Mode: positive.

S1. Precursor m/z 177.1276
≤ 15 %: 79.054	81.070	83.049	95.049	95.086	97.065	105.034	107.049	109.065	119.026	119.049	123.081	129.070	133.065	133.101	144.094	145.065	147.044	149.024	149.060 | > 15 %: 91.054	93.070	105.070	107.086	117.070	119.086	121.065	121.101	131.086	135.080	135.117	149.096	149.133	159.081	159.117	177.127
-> Ion formula C12H17O+; adduct and structure open. (p = 1.00). RT = 6.9 min.
Peak formulas, by exact mass: 79.054 C6H7+ (C6H10O lost); 81.070 C6H9+ (C6H8O lost); 91.054 C7H7+ (C5H10O lost); 93.070 C7H9+ (C5H8O lost); 95.049 C6H7O+ (C6H10 lost); 95.086 C7H11+ (C5H6O lost); 105.034 C7H5O+ (C5H12 lost); 105.070 C8H9+ (C4H8O lost); 107.049 C7H7O+ (C5H10 lost); 107.086 C8H11+ (C4H6O lost); 109.065 C7H9O+ (C5H8 lost); 117.070 C9H9+ (C3H8O lost); 119.049 C8H7O+ (C4H10 lost); 119.086 C9H11+ (C3H6O lost); 121.065 C8H9O+ (C4H8 lost); 129.070 C10H9+ (C2H8O lost); 131.086 C10H11+ (C2H6O lost); 135.117 C10H15+ (C2H2O lost); 144.094 C11H12+•; 149.133 C11H17+ (CO lost); 159.117 C12H15+ (H2O lost); 177.127 C12H17O+ (precursor)

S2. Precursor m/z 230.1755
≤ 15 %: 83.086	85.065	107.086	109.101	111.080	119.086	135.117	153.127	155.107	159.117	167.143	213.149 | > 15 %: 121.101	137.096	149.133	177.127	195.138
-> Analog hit: 2-((1S)-1-Hydroxypentyl)-4-methoxy-2,3-dihydropyran-6-one | CCCCC(O)C1CC(OC)=CC(=O)O1 | [M+NH4]+ | delta -1.9793 | +CH2 -O. (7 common, 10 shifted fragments) So [M+NH4]+ of C12H20O3. The scaffold is a hypothesis. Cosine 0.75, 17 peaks. RT = 6.9 min.
Peak formulas, by exact mass: 83.086 C6H11+; 85.065 C5H9O+; 107.086 C8H11+; 109.101 C8H13+; 111.080 C7H11O+; 119.086 C9H11+; 135.117 C10H15+ (C2H9NO3 lost); 137.096 C9H13O+ (C3H11NO2 lost); 149.133 C11H17+ (CH7NO3 lost); 153.127 C10H17O+ (C2H7NO2 lost); 155.107 C9H15O2+ (C3H9NO lost); 167.143 C11H19O+ (CH5NO2 lost); 177.127 C12H17O+ (2 H2O + NH3 lost); 195.138 C12H19O2+ (H2O + NH3 lost); 213.149 C12H21O3+ (NH3 lost)

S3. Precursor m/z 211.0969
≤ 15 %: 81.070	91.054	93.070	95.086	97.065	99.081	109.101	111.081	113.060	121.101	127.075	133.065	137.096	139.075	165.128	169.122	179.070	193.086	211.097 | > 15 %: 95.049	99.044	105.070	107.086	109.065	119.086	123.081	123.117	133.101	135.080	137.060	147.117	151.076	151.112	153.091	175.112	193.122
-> Ion formula C11H15O4+; adduct and structure open. (p = 0.99). RT = 6.9 min.
Peak formulas, by exact mass: 81.070 C6H9+; 91.054 C7H7+; 93.070 C7H9+; 95.049 C6H7O+; 95.086 C7H11+; 97.065 C6H9O+; 99.044 C5H7O2+; 99.081 C6H11O+; 105.070 C8H9+; 107.086 C8H11+; 109.065 C7H9O+; 109.101 C8H13+; 111.081 C7H11O+; 113.060 C6H9O2+ (C5H6O2 lost); 119.086 C9H11+ (C2H4O4 lost); 123.117 C9H15+ (C2O4 lost); 127.075 C7H11O2+ (C4H4O2 lost); 133.065 C9H9O+ (C2H6O3 lost); 137.060 C8H9O2+ (C3H6O2 lost); 137.096 C9H13O+ (C2H2O3 lost); 139.075 C8H11O2+ (C3H4O2 lost); 151.076 C9H11O2+ (C2H4O2 lost); 153.091 C9H13O2+ (C2H2O2 lost); 179.070 C10H11O3+ (CH4O lost); 193.086 C11H13O3+ (H2O lost); 211.097 C11H15O4+ (precursor)

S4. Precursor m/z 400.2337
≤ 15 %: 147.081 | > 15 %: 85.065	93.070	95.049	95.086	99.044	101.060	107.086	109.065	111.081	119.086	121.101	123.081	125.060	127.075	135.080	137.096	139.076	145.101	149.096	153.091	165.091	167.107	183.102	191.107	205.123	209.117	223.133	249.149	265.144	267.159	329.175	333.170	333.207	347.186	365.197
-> Likely formula C20H30O7 ([M+NH4]+, ion C20H34NO7+). (p = 0.98). RT = 7.0 min.
Peak formulas, by exact mass: 85.065 C5H9O+; 93.070 C7H9+; 95.049 C6H7O+; 95.086 C7H11+; 99.044 C5H7O2+; 101.060 C5H9O2+; 107.086 C8H11+; 109.065 C7H9O+; 111.081 C7H11O+; 119.086 C9H11+; 125.060 C7H9O2+; 127.075 C7H11O2+; 137.096 C9H13O+; 139.076 C8H11O2+; 145.101 C11H13+; 147.081 C10H11O+; 153.091 C9H13O2+; 165.091 C10H13O2+; 167.107 C10H15O2+; 183.102 C10H15O3+; 191.107 C12H15O2+; 205.123 C13H17O2+; 209.117 C12H17O3+; 223.133 C13H19O3+; 249.149 C15H21O3+; 265.144 C15H21O4+; 267.159 C15H23O4+; 329.175 C20H25O4+ (H9NO3 lost); 333.170 C19H25O5+ (CH9NO2 lost); 347.186 C20H27O5+ (2 H2O + NH3 lost); 365.197 C20H29O6+ (H2O + NH3 lost)

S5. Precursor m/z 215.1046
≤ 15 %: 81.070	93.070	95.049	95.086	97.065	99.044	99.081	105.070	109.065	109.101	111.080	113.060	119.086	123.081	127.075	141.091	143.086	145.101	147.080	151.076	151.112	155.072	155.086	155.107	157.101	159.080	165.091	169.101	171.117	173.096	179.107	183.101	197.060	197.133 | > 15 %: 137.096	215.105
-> Ion formula C12H16NaO2+; adduct and structure open. This ion alone may not settle the call. (p = 0.98). RT = 7.0 min.
Peak formulas, by exact mass: 81.070 C6H9+; 93.070 C7H9+; 95.049 C6H7O+; 95.086 C7H11+; 97.065 C6H9O+; 99.044 C5H7O2+; 99.081 C6H11O+; 105.070 C8H9+; 109.065 C7H9O+; 109.101 C8H13+; 111.080 C7H11O+; 113.060 C6H9O2+; 119.086 C9H11+ (C3H5NaO2 lost); 127.075 C7H11O2+ (C5H5Na lost); 137.096 C9H13O+ (C3H3NaO lost); 141.091 C8H13O2+ (C4H3Na lost); 143.086 C11H11+ (CH5NaO2 lost); 145.101 C11H13+ (CH3NaO2 lost); 147.080 C10H11O+ (C2H5NaO lost); 151.076 C9H11O2+ (C3H5Na lost); 151.112 C10H15O+ (C2HNaO lost); 155.086 C12H11+ (H5NaO2 lost); 155.107 C9H15O2+ (C3HNa lost); 157.101 C12H13+ (H3NaO2 lost); 159.080 C11H11O+ (CH5NaO lost); 165.091 C10H13O2+ (C2H3Na lost); 173.096 C12H13O+ (H3NaO lost); 179.107 C11H15O2+ (CHNa lost); 215.105 C12H16NaO2+ (precursor)

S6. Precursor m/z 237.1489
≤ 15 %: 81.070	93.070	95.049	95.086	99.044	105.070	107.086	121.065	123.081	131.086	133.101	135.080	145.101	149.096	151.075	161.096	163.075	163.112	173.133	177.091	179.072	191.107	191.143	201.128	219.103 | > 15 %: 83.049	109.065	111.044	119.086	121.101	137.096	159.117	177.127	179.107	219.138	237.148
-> Likely formula C14H20O3 ([M+H]+, ion C14H21O3+). (p = 0.88). RT = 7.0 min.
Peak formulas, by exact mass: 81.070 C6H9+; 83.049 C5H7O+; 93.070 C7H9+; 95.049 C6H7O+; 95.086 C7H11+; 99.044 C5H7O2+; 105.070 C8H9+; 107.086 C8H11+; 109.065 C7H9O+; 111.044 C6H7O2+; 119.086 C9H11+; 121.065 C8H9O+; 131.086 C10H11+; 137.096 C9H13O+; 145.101 C11H13+ (C3H8O3 lost); 151.075 C9H11O2+ (C5H10O lost); 159.117 C12H15+ (C2H6O3 lost); 161.096 C11H13O+ (C3H8O2 lost); 163.075 C10H11O2+ (C4H10O lost); 163.112 C11H15O+ (C3H6O2 lost); 173.133 C13H17+ (CH2O2 + H2O lost); 177.091 C11H13O2+ (C3H8O lost); 177.127 C12H17O+ (C2H4O2 lost); 179.107 C11H15O2+ (C3H6O lost); 191.107 C12H15O2+ (C2H6O lost); 191.143 C13H19O+ (CH2O2 lost); 201.128 C14H17O+ (2 H2O lost); 219.138 C14H19O2+ (H2O lost); 237.148 C14H21O3+ (precursor)

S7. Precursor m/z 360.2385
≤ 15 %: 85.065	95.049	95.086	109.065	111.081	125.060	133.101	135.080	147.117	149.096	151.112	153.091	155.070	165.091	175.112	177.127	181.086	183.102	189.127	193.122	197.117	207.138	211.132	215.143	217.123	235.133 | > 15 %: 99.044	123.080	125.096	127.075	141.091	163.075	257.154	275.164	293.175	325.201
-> Likely formula C18H30O6 ([M+NH4]+, ion C18H34NO6+). (p = 0.99). RT = 7.0 min.
Peak formulas, by exact mass: 85.065 C5H9O+; 95.049 C6H7O+; 95.086 C7H11+; 99.044 C5H7O2+; 109.065 C7H9O+; 111.081 C7H11O+; 125.060 C7H9O2+; 125.096 C8H13O+; 127.075 C7H11O2+; 141.091 C8H13O2+; 147.117 C11H15+; 151.112 C10H15O+; 153.091 C9H13O2+; 155.070 C8H11O3+; 163.075 C10H11O2+; 165.091 C10H13O2+; 175.112 C12H15O+; 177.127 C12H17O+; 181.086 C10H13O3+; 183.102 C10H15O3+; 189.127 C13H17O+; 193.122 C12H17O2+; 197.117 C11H17O3+; 211.132 C12H19O3+; 215.143 C15H19O+; 257.154 C17H21O2+; 275.164 C17H23O3+ (CH11NO3 lost); 293.175 C17H25O4+ (CH9NO2 lost); 325.201 C18H29O5+ (H2O + NH3 lost)

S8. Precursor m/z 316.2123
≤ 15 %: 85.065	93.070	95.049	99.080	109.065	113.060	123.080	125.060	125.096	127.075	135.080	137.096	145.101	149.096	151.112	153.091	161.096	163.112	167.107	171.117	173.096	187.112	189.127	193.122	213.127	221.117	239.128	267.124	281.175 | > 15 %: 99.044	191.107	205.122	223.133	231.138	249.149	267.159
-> Likely formula C16H26O5 ([M+NH4]+, ion C16H30NO5+). (p = 0.98). RT = 7.0 min.
Peak formulas, by exact mass: 85.065 C5H9O+; 93.070 C7H9+; 95.049 C6H7O+; 99.044 C5H7O2+; 99.080 C6H11O+; 109.065 C7H9O+; 113.060 C6H9O2+; 125.060 C7H9O2+; 125.096 C8H13O+; 127.075 C7H11O2+; 137.096 C9H13O+; 145.101 C11H13+; 151.112 C10H15O+; 153.091 C9H13O2+; 161.096 C11H13O+; 163.112 C11H15O+; 167.107 C10H15O2+; 171.117 C13H15+; 173.096 C12H13O+; 187.112 C13H15O+; 189.127 C13H17O+; 205.122 C13H17O2+; 213.127 C15H17O+; 221.117 C13H17O3+ (C3H13NO2 lost); 223.133 C13H19O3+ (C3H11NO2 lost); 231.138 C15H19O2+ (CH11NO3 lost); 239.128 C13H19O4+ (C3H11NO lost); 249.149 C15H21O3+ (CH9NO2 lost); 267.159 C15H23O4+ (CH7NO lost); 281.175 C16H25O4+ (H2O + NH3 lost)

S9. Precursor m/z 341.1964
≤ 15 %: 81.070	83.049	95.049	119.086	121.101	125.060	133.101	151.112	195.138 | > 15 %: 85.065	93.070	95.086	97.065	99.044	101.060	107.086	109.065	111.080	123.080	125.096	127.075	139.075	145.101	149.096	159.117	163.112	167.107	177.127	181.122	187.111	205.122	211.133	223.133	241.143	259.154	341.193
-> Ion formula C18H29O6+; adduct and structure open. (p = 0.98). RT = 7.1 min.
Peak formulas, by exact mass: 81.070 C6H9+; 83.049 C5H7O+; 85.065 C5H9O+; 93.070 C7H9+; 95.049 C6H7O+; 95.086 C7H11+; 97.065 C6H9O+; 99.044 C5H7O2+; 101.060 C5H9O2+; 107.086 C8H11+; 109.065 C7H9O+; 111.080 C7H11O+; 119.086 C9H11+; 125.060 C7H9O2+; 125.096 C8H13O+; 127.075 C7H11O2+; 139.075 C8H11O2+; 145.101 C11H13+; 151.112 C10H15O+; 159.117 C12H15+; 163.112 C11H15O+; 167.107 C10H15O2+; 177.127 C12H17O+; 181.122 C11H17O2+; 187.111 C13H15O+; 195.138 C12H19O2+; 205.122 C13H17O2+; 211.133 C12H19O3+; 223.133 C13H19O3+; 241.143 C13H21O4+; 259.154 C13H23O5+ (C5H6O lost); 341.193 C18H29O6+ (precursor)

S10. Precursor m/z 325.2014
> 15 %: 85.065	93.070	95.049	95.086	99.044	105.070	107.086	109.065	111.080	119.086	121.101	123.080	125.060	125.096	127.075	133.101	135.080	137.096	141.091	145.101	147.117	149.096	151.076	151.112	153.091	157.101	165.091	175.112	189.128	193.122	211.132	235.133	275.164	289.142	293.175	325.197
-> Ion formula C18H29O5+; adduct and structure open. (p = 0.97). RT = 7.1 min.
Peak formulas, by exact mass: 85.065 C5H9O+; 93.070 C7H9+; 95.049 C6H7O+; 95.086 C7H11+; 99.044 C5H7O2+; 105.070 C8H9+; 107.086 C8H11+; 109.065 C7H9O+; 111.080 C7H11O+; 119.086 C9H11+; 125.060 C7H9O2+; 125.096 C8H13O+; 127.075 C7H11O2+; 137.096 C9H13O+; 141.091 C8H13O2+; 145.101 C11H13+; 147.117 C11H15+; 151.076 C9H11O2+; 151.112 C10H15O+; 153.091 C9H13O2+; 157.101 C12H13+; 165.091 C10H13O2+; 175.112 C12H15O+; 189.128 C13H17O+; 193.122 C12H17O2+; 211.132 C12H19O3+; 235.133 C14H19O3+ (C4H10O2 lost); 275.164 C17H23O3+ (CH6O2 lost); 293.175 C17H25O4+ (CH4O lost); 325.197 C18H29O5+ (precursor)

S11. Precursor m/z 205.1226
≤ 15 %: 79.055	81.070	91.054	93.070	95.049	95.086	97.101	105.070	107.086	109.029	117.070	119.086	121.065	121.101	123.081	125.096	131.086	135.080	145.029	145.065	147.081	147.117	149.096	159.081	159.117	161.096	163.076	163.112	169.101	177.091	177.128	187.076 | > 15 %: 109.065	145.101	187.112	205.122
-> Ion formula C13H17O2+; adduct and structure open. (p = 1.00). RT = 7.1 min.
Peak formulas, by exact mass: 81.070 C6H9+; 93.070 C7H9+; 95.049 C6H7O+; 95.086 C7H11+; 97.101 C7H13+; 105.070 C8H9+; 107.086 C8H11+ (C5H6O2 lost); 109.029 C6H5O2+ (C7H12 lost); 109.065 C7H9O+ (C6H8O lost); 117.070 C9H9+ (C4H8O2 lost); 119.086 C9H11+ (C4H6O2 lost); 121.065 C8H9O+ (C5H8O lost); 125.096 C8H13O+ (C5H4O lost); 131.086 C10H11+ (C3H6O2 lost); 145.065 C10H9O+ (C3H8O lost); 145.101 C11H13+ (C2H4O2 lost); 147.081 C10H11O+ (C3H6O lost); 159.081 C11H11O+ (C2H6O lost); 159.117 C12H15+ (CH2O2 lost); 163.076 C10H11O2+ (C3H6 lost); 163.112 C11H15O+ (C2H2O lost); 187.112 C13H15O+ (H2O lost); 205.122 C13H17O2+ (precursor)

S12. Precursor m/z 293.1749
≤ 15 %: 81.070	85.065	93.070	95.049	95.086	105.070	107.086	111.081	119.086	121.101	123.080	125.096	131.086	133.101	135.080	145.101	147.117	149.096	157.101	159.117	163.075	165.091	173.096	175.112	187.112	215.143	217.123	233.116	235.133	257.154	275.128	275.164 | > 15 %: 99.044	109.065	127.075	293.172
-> Unknown. RT = 7.1 min

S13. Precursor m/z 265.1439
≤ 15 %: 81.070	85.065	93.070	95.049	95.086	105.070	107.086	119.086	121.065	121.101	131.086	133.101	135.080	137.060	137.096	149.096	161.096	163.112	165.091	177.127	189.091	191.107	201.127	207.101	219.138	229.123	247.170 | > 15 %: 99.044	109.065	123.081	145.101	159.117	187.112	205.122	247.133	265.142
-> No annotation. RT = 7.2 min

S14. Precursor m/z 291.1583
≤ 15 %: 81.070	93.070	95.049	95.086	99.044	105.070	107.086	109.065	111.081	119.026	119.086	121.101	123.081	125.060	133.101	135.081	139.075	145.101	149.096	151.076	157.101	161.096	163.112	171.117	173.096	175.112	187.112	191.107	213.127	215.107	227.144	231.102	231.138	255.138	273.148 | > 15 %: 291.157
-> Likely formula C15H24O4 ([M+Na]+, ion C15H24NaO4+). (p = 0.96). RT = 7.2 min.
Peak formulas, by exact mass: 81.070 C6H9+; 93.070 C7H9+; 95.049 C6H7O+; 95.086 C7H11+; 99.044 C5H7O2+; 105.070 C8H9+; 107.086 C8H11+; 109.065 C7H9O+; 111.081 C7H11O+; 119.086 C9H11+; 125.060 C7H9O2+; 139.075 C8H11O2+; 145.101 C11H13+; 151.076 C9H11O2+; 157.101 C12H13+; 161.096 C11H13O+; 163.112 C11H15O+; 171.117 C13H15+; 173.096 C12H13O+; 175.112 C12H15O+; 187.112 C13H15O+; 191.107 C12H15O2+; 213.127 C15H17O+ (H7NaO3 lost); 231.138 C15H19O2+ (H5NaO2 lost); 291.157 C15H24NaO4+ (precursor)

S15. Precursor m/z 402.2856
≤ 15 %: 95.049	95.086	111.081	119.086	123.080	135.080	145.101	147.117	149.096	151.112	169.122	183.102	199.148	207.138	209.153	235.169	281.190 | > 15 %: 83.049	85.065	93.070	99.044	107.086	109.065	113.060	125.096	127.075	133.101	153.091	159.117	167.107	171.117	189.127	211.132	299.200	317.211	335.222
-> Likely formula C21H36O6 ([M+NH4]+, ion C21H40NO6+). (p = 0.95). RT = 7.2 min.
Peak formulas, by exact mass: 83.049 C5H7O+; 85.065 C5H9O+; 93.070 C7H9+; 95.049 C6H7O+; 95.086 C7H11+; 99.044 C5H7O2+; 107.086 C8H11+; 109.065 C7H9O+; 111.081 C7H11O+; 113.060 C6H9O2+; 119.086 C9H11+; 125.096 C8H13O+; 127.075 C7H11O2+; 145.101 C11H13+; 147.117 C11H15+; 151.112 C10H15O+; 153.091 C9H13O2+; 159.117 C12H15+; 167.107 C10H15O2+; 169.122 C10H17O2+; 171.117 C13H15+; 183.102 C10H15O3+; 189.127 C13H17O+; 199.148 C15H19+; 207.138 C13H19O2+; 209.153 C13H21O2+; 211.132 C12H19O3+; 299.200 C20H27O2+; 317.211 C20H29O3+ (CH11NO3 lost); 335.222 C20H31O4+ (CH9NO2 lost)

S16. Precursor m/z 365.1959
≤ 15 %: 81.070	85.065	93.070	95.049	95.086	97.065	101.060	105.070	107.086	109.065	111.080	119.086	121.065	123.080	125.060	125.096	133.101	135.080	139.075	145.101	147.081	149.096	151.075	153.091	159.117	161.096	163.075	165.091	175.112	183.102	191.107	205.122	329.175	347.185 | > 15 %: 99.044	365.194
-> No annotation. RT = 7.2 min

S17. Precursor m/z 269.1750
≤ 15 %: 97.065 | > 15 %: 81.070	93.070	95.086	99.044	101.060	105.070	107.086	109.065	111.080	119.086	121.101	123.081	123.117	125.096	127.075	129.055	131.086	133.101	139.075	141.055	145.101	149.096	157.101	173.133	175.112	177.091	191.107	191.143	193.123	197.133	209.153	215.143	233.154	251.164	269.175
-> Ion formula C15H25O4+; adduct and structure open. (p = 1.00). RT = 7.2 min.
Peak formulas, by exact mass: 81.070 C6H9+; 93.070 C7H9+; 95.086 C7H11+; 97.065 C6H9O+; 99.044 C5H7O2+; 101.060 C5H9O2+; 105.070 C8H9+; 107.086 C8H11+; 109.065 C7H9O+; 111.080 C7H11O+; 119.086 C9H11+; 123.117 C9H15+; 125.096 C8H13O+; 127.075 C7H11O2+; 129.055 C6H9O3+; 131.086 C10H11+; 139.075 C8H11O2+; 141.055 C7H9O3+; 145.101 C11H13+; 157.101 C12H13+; 173.133 C13H17+ (C2H8O4 lost); 175.112 C12H15O+ (C3H10O3 lost); 191.107 C12H15O2+ (C3H10O2 lost); 191.143 C13H19O+ (C2H6O3 lost); 193.123 C12H17O2+ (C3H8O2 lost); 197.133 C15H17+ (H8O4 lost); 209.153 C13H21O2+ (C2H4O2 lost); 215.143 C15H19O+ (3 H2O lost); 233.154 C15H21O2+ (2 H2O lost); 251.164 C15H23O3+ (H2O lost); 269.175 C15H25O4+ (precursor)

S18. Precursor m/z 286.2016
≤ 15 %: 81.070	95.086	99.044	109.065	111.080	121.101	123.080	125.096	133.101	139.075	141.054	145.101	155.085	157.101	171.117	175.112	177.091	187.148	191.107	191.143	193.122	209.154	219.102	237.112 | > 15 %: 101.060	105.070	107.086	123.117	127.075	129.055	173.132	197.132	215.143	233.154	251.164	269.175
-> Likely formula C15H24O4 ([M+NH4]+, ion C15H28NO4+). (p = 0.98). RT = 7.2 min.
Peak formulas, by exact mass: 81.070 C6H9+; 95.086 C7H11+; 99.044 C5H7O2+; 101.060 C5H9O2+; 105.070 C8H9+; 107.086 C8H11+; 109.065 C7H9O+; 111.080 C7H11O+; 123.117 C9H15+; 125.096 C8H13O+; 127.075 C7H11O2+; 129.055 C6H9O3+; 139.075 C8H11O2+; 141.054 C7H9O3+; 145.101 C11H13+; 155.085 C12H11+; 157.101 C12H13+; 171.117 C13H15+; 173.132 C13H17+; 175.112 C12H15O+; 187.148 C14H19+ (CH9NO4 lost); 191.107 C12H15O2+ (C3H13NO2 lost); 191.143 C13H19O+ (C2H9NO3 lost); 193.122 C12H17O2+ (C3H11NO2 lost); 197.132 C15H17+ (H11NO4 lost); 209.154 C13H21O2+ (C2H7NO2 lost); 215.143 C15H19O+ (H9NO3 lost); 233.154 C15H21O2+ (2 H2O + NH3 lost); 251.164 C15H23O3+ (H2O + NH3 lost); 269.175 C15H25O4+ (NH3 lost)

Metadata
Source given for the study: environmental samples
Acquired on: Q Exactive
Study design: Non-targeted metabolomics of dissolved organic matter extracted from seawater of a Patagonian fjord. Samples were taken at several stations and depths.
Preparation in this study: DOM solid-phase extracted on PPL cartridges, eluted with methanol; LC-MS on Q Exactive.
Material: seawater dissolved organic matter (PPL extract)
Setting: water depth 25 m
Extract: PPL solid-phase extraction, methanol
Study: DOM - Patagonia Fjord
